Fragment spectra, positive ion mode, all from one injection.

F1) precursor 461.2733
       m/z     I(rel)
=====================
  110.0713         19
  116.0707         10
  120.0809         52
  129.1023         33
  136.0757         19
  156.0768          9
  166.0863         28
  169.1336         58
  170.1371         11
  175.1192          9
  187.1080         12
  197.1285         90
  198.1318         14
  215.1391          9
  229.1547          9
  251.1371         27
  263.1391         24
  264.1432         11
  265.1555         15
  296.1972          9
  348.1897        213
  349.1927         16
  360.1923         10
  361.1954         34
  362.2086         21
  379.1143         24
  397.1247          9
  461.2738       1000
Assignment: Ion C22H38N4NaO5+, likely [M+Na]+ of C22H38N4O5; structure open. Likely class: Polypeptides. Another ion of the same compound would help confirm this. RT 3.0 min.

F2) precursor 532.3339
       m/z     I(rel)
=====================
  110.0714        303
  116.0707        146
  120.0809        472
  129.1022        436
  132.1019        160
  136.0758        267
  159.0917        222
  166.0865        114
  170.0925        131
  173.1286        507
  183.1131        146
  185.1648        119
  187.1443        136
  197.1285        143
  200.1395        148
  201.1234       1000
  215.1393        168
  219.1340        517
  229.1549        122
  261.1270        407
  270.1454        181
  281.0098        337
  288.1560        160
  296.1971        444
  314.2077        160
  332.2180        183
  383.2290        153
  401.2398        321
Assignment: Ion C24H46N5O8+, likely [M+H]+ of C24H45N5O8; structure open. RT 3.0 min.

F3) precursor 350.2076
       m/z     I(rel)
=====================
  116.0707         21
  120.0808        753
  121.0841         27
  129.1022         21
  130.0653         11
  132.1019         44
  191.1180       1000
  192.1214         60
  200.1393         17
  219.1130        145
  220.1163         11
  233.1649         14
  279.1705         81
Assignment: Peaks explained: 279.1705 C15H23N2O3+, 219.1130 C12H15N2O2+, 191.1180 C11H15N2O+. Ion formula C18H28N3O4+; adduct and structure open. Possibly formed in the source. RT 3.1 min.

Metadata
Sample origin: Pseudomonas sp. OV546
Instrument: Q Exactive
Study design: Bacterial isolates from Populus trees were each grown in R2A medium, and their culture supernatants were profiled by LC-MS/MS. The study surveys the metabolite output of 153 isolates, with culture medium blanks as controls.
Strain: Pseudomonas sp. OV546
Extract: methanol-water (1:1)
Method: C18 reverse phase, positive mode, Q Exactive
Medium: R2A
Material: culture supernatant
Study: Populus trees 153 microbial isolates
MassIVE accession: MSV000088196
